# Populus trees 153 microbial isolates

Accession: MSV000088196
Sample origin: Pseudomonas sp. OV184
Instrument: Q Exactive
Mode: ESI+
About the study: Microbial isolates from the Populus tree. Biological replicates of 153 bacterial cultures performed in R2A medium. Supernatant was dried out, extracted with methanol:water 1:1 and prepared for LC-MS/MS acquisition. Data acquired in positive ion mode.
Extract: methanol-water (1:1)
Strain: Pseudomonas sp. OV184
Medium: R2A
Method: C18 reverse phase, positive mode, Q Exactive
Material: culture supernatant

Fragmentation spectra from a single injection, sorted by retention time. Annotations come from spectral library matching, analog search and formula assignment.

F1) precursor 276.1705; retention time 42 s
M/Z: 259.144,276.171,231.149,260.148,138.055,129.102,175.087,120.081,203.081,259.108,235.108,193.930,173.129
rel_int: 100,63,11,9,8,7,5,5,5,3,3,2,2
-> C15H22N3O2+; most likely C15H21N3O2 as [M+H]+. No structure assigned. Class: Carboxylic acids and derivatives.
Possible structures for C15H21N3O2 [M+H]+ (probability): 3-(4-aminobutyl)-6-benzylpiperazine-2,5-dione, NCCCCC1NC(=O)C(Cc2ccccc2)NC1=O, p=0.39; something else, p=0.61
Annotated peaks: 120.081 C8H10N+; 138.055 C7H8NO2+; 175.087 C10H11N2O+; 203.081 C11H11N2O2+; 231.149 C14H19N2O+; 259.144 C15H19N2O2+; 276.171 precursor

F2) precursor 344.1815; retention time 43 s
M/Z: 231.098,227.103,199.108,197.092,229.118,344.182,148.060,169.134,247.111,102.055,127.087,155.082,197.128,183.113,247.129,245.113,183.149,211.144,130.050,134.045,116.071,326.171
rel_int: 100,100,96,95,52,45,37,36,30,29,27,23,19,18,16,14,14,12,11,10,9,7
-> C15H26N3O6+; most likely C15H25N3O6 as [M+H]+. No structure assigned.
Annotated peaks: 102.055 C4H8NO2+; 116.071 C5H10NO2+; 127.087 C6H11N2O+; 130.050 C5H8NO3+; 134.045 C4H8NO4+; 148.060 C5H10NO4+; 155.082 C7H11N2O2+; 169.134 C9H17N2O+; 183.113 C9H15N2O2+; 183.149 C10H19N2O+; 197.092 C9H13N2O3+; 197.128 C10H17N2O2+; 199.108 C9H15N2O3+; 211.144 C11H19N2O2+; 227.103 C10H15N2O4+; 229.118 C10H17N2O4+; 231.098 C9H15N2O5+; 245.113 C10H17N2O5+; 247.129 C10H19N2O5+; 326.171 C15H24N3O5+; 344.182 precursor

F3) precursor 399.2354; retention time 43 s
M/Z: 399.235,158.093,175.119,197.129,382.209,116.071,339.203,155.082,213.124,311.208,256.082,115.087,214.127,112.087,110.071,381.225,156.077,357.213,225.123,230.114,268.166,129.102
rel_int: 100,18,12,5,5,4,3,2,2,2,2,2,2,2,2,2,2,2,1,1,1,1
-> C17H31N6O5+; most likely C17H30N6O5 as [M+H]+. No structure assigned.
Annotated peaks: 110.071 C5H8N3+; 112.087 C5H10N3+; 115.087 C5H11N2O+; 116.071 C5H10NO2+; 155.082 C7H11N2O2+; 156.077 C6H10N3O2+; 158.093 C6H12N3O2+; 175.119 C6H15N4O2+; 197.129 C10H17N2O2+; 213.124 C10H17N2O3+; 225.123 C11H17N2O3+; 230.114 C9H16N3O4+; 268.166 C13H22N3O3+; 311.208 C15H27N4O3+; 339.203 C16H27N4O4+; 357.213 C16H29N4O5+; 381.225 C17H29N6O4+; 382.209 C17H28N5O5+; 399.235 precursor

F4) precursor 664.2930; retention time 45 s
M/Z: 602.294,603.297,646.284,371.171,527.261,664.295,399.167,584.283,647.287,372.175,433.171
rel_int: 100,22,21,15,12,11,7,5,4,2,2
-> No annotation.

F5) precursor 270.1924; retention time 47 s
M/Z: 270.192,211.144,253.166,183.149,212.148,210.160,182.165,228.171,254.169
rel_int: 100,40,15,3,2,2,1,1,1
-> C12H24N5O2+; most likely C12H23N5O2 as [M+H]+. No structure assigned. Class: Carboxylic acids and derivatives.
Possible structures for C12H23N5O2 [M+H]+ (probability): cyclo(L-Leu-Arg), CC(C)CC1NC(=O)C(CCCNC(=N)N)NC1=O, p=0.43; CCC(C)C1NC(=O)C(CCCNC(=N)N)NC1=O (in silico), p=0.04; something else, p=0.53
Annotated peaks: 183.149 C10H19N2O+; 210.160 C11H20N3O+; 211.144 C11H19N2O2+; 253.166 C12H21N4O2+; 270.192 precursor

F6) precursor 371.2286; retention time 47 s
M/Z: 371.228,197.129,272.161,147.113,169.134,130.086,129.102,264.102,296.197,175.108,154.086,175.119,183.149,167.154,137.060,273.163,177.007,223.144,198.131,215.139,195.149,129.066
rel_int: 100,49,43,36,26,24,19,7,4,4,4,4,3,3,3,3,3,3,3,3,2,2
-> C17H31N4O5+; most likely C17H30N4O5 as [M+H]+. No structure assigned.
Possible structures for C17H30N4O5 [M+H]+ (probability): Pyroglutamylisoleucyllysine, CCC(C)C(NC(=O)C1CCC(=O)N1)C(=O)NC(CCCCN)C(=O)O, p=0.23; PyroGlu-Leu-Lys, CC(C)CC(NC(=O)C1CCC(=O)N1)C(=O)NC(CCCCN)C(=O)O, p=0.18; something else, p=0.59
Annotated peaks: 129.066 C5H9N2O2+; 130.086 C6H12NO2+; 137.060 C8H9O2+; 147.113 C6H15N2O2+; 154.086 C8H12NO2+; 167.154 C10H19N2+; 169.134 C9H17N2O+; 175.108 C7H15N2O3+; 175.119 C6H15N4O2+; 183.149 C10H19N2O+; 195.149 C11H19N2O+; 197.129 C10H17N2O2+; 215.139 C10H19N2O3+; 223.144 C12H19N2O2+; 272.161 C12H22N3O4+; 296.197 C15H26N3O3+; 371.228 precursor

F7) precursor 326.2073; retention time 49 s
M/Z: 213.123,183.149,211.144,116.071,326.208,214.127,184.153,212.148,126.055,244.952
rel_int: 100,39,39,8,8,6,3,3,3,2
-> C16H28N3O4+; most likely C16H27N3O4 as [M+H]+. No structure assigned. Class: Polypeptides.
Possible structures for C16H27N3O4 [M+H]+ (probability): Ile-Pro-Pro, CCC(C)C(N)C(=O)N1CCCC1C(=O)N1CCCC1C(=O)O, p=0.47; Leu-Pro-Pro, CC(C)CC(N)C(=O)N1CCCC1C(=O)N1CCCC1C(=O)O, p=0.32; something else, p=0.21
Annotated peaks: 116.071 C5H10NO2+; 183.149 C10H19N2O+; 211.144 C11H19N2O2+; 213.123 C10H17N2O3+; 326.208 precursor

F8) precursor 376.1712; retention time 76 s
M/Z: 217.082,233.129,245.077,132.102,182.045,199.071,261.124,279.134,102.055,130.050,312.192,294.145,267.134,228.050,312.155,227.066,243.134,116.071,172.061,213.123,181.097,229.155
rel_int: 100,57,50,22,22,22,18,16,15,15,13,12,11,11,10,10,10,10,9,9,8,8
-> C15H26N3O8+; most likely C15H25N3O8 as [M+H]+. No structure assigned.
Annotated peaks: 102.055 C4H8NO2+; 116.071 C5H10NO2+; 130.050 C5H8NO3+; 132.102 C6H14NO2+; 172.061 C7H10NO4+; 181.097 C9H13N2O2+; 182.045 C8H8NO4+; 199.071 C8H11N2O4+; 213.123 C10H17N2O3+; 217.082 C8H13N2O5+; 227.066 C9H11N2O5+; 228.050 C9H10NO6+; 229.155 C11H21N2O3+; 233.129 C13H17N2O2+; 243.134 C11H19N2O4+; 245.077 C9H13N2O6+; 261.124 C14H17N2O3+; 267.134 C13H19N2O4+; 279.134 C14H19N2O4+; 294.145 C14H20N3O4+; 312.155 C14H22N3O5+

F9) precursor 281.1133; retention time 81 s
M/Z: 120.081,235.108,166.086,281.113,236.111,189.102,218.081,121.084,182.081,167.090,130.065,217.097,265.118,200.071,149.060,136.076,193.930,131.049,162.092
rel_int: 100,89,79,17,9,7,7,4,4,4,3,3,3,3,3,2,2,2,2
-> [M+H]+ of C13H16N2O5. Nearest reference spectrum Asp-Phe, NC(CC(=O)O)C(O)=NC(Cc1ccccc1)C(=O)O; the fit is partial, so an isomer is as likely. Compound class: Carboxylic acids and derivatives.
Annotated peaks: 120.081 C8H10N+; 130.065 C9H8N+; 131.049 C9H7O+; 149.060 C9H9O2+; 166.086 C9H12NO2+; 200.071 C12H10NO2+; 217.097 C12H13N2O2+; 235.108 C12H15N2O3+; 281.113 precursor

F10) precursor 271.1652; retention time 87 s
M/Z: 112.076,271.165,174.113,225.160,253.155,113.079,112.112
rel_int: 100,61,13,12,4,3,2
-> C13H23N2O4+; most likely C13H22N2O4 as [M+H]+. No structure assigned. Class: Carboxylic acids and derivatives.
Annotated peaks: 112.076 C6H10NO+; 174.113 C8H16NO3+; 225.160 C12H21N2O2+; 253.155 C13H21N2O3+; 271.165 precursor

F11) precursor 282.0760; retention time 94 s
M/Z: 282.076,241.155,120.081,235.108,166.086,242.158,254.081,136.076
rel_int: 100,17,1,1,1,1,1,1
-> No confident match or formula.

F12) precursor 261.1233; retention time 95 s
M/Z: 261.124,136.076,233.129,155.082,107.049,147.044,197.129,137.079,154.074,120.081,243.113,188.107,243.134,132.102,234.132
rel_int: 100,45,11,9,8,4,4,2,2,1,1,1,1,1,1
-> C14H16N2O3, [M+H]+: cyclo(tyrosyl-prolyl) or an isomer (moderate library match). O=C1C(Cc2ccc(O)cc2)N=C(O)C2CCCN12. (Organic acids and derivatives / Carboxylic acids and derivatives).
Annotated peaks: 107.049 C7H7O+; 136.076 C8H10NO+; 147.044 C9H7O2+; 155.082 C7H11N2O2+; 188.107 C12H14NO+; 233.129 C13H17N2O2+; 261.124 precursor

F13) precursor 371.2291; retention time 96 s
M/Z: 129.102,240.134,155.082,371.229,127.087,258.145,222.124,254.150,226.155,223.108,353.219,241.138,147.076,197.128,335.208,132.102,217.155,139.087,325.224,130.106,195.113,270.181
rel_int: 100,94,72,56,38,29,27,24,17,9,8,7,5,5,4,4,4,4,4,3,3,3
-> C17H31N4O5+; most likely C17H30N4O5 as [M+H]+. No structure assigned. Class: Polypeptides.
Annotated peaks: 127.087 C6H11N2O+; 132.102 C6H14NO2+; 147.076 C5H11N2O3+; 155.082 C7H11N2O2+; 197.128 C10H17N2O2+; 222.124 C11H16N3O2+; 223.108 C11H15N2O3+; 226.155 C11H20N3O2+; 240.134 C11H18N3O3+; 254.150 C12H20N3O3+; 258.145 C11H20N3O4+; 335.208 C17H27N4O3+; 353.219 C17H29N4O4+; 371.229 precursor

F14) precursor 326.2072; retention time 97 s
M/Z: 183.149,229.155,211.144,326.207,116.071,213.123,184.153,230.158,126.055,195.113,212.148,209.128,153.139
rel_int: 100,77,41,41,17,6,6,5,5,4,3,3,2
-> Composition C16H28N3O4+; not identified further. Class: Polypeptides.
Annotated peaks: 116.071 C5H10NO2+; 126.055 C6H8NO2+; 183.149 C10H19N2O+; 195.113 C10H15N2O2+; 211.144 C11H19N2O2+; 213.123 C10H17N2O3+; 229.155 C11H21N2O3+; 326.207 precursor

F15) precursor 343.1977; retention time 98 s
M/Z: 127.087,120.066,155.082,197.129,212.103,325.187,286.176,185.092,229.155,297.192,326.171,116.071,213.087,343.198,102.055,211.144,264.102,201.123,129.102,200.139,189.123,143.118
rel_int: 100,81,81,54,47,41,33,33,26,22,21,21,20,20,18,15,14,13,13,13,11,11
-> Composition C15H27N4O5+; not identified further. Class: Polypeptides.
Annotated peaks: 102.055 C4H8NO2+; 116.071 C5H10NO2+; 120.066 C4H10NO3+; 127.087 C6H11N2O+; 143.118 C7H15N2O+; 155.082 C7H11N2O2+; 185.092 C8H13N2O3+; 189.123 C8H17N2O3+; 197.129 C10H17N2O2+; 200.139 C9H18N3O2+; 201.123 C9H17N2O3+; 211.144 C11H19N2O2+; 212.103 C9H14N3O3+; 213.087 C9H13N2O4+; 229.155 C11H21N2O3+; 286.176 C13H24N3O4+; 297.192 C14H25N4O3+; 325.187 C15H25N4O4+; 326.171 C15H24N3O5+; 343.198 precursor

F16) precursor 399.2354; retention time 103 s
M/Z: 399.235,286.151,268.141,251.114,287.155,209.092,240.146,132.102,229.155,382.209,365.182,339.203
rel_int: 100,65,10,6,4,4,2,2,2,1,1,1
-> C17H31N6O5+; most likely C17H30N6O5 as [M+H]+. No structure assigned.
Annotated peaks: 209.092 C10H13N2O3+; 251.114 C11H15N4O3+; 268.141 C11H18N5O3+; 286.151 C11H20N5O4+; 399.235 precursor

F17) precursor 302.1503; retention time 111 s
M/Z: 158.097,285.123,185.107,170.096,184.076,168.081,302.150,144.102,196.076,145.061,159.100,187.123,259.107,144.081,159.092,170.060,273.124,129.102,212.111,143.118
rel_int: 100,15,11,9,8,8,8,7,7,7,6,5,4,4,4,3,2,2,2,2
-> C16H20N3O3+; most likely C16H19N3O3 as [M+H]+. No structure assigned.
Possible structures for C16H19N3O3 [M+H]+ (probability): CC(NC(=O)C1Cc2c([nH]c3ccccc23)C(C)N1)C(=O)O (in silico), p=0.16; something else, p=0.84
Annotated peaks: 144.081 C10H10N+; 144.102 C7H14NO2+; 145.061 C5H9N2O3+; 158.097 C11H12N+; 168.081 C12H10N+; 170.096 C12H12N+; 184.076 C12H10NO+; 185.107 C12H13N2+; 187.123 C12H15N2+; 196.076 C13H10NO+; 259.107 C14H15N2O3+; 285.123 C16H17N2O3+; 302.150 precursor

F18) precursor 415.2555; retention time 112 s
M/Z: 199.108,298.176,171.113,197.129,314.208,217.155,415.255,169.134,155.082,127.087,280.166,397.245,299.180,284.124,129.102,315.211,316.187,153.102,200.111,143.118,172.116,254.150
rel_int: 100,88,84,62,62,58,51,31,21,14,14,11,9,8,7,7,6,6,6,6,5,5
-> C19H35N4O6+; most likely C19H34N4O6 as [M+H]+. No structure assigned. Class: Polypeptides.
Possible structures for C19H34N4O6 [M+H]+ (probability): CC(C)C(NC(=O)C(NC(=O)C1CCCN1C(=O)C(N)C(C)O)C(C)C)C(=O)O (in silico), p=0.18; something else, p=0.82
Annotated peaks: 127.087 C6H11N2O+; 143.118 C7H15N2O+; 153.102 C8H13N2O+; 155.082 C7H11N2O2+; 169.134 C9H17N2O+; 171.113 C8H15N2O2+; 197.129 C10H17N2O2+; 199.108 C9H15N2O3+; 217.155 C10H21N2O3+; 254.150 C12H20N3O3+; 280.166 C14H22N3O3+; 284.124 C12H18N3O5+; 298.176 C14H24N3O4+; 314.208 C15H28N3O4+; 316.187 C14H26N3O5+; 397.245 C19H33N4O5+; 415.255 precursor

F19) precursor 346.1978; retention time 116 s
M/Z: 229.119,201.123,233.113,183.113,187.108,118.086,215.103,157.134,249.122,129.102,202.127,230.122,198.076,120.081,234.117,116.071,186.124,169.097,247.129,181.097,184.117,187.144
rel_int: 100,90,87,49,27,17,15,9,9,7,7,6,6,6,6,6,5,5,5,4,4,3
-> C15H28N3O6+; most likely C15H27N3O6 as [M+H]+. No structure assigned.
Annotated peaks: 116.071 C5H10NO2+; 118.086 C5H12NO2+; 120.081 C8H10N+; 157.134 C8H17N2O+; 169.097 C8H13N2O2+; 181.097 C9H13N2O2+; 183.113 C9H15N2O2+; 186.124 C8H16N3O2+; 187.108 C8H15N2O3+; 198.076 C9H12NO4+; 201.123 C9H17N2O3+; 215.103 C9H15N2O4+; 229.119 C10H17N2O4+; 233.113 C9H17N2O5+; 247.129 C10H19N2O5+

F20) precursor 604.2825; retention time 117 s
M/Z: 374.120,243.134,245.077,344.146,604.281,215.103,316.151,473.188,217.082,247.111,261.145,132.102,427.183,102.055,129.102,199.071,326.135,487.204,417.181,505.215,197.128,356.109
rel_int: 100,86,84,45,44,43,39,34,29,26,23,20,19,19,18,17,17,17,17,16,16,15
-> C25H42N5O12+; most likely C25H41N5O12 as [M+H]+. No structure assigned. Class: Carboxylic acids and derivatives.
Annotated peaks: 102.055 C4H8NO2+; 132.102 C6H14NO2+; 197.128 C10H17N2O2+; 199.071 C8H11N2O4+; 215.103 C9H15N2O4+; 217.082 C8H13N2O5+; 243.134 C11H19N2O4+; 245.077 C9H13N2O6+; 247.111 C18H15O+; 261.145 C11H21N2O5+; 316.151 C13H22N3O6+; 326.135 C14H20N3O6+; 344.146 C14H22N3O7+; 356.109 C14H18N3O8+; 374.120 C14H20N3O9+; 473.188 C19H29N4O10+; 487.204 C20H31N4O10+; 505.215 C20H33N4O11+; 604.281 precursor
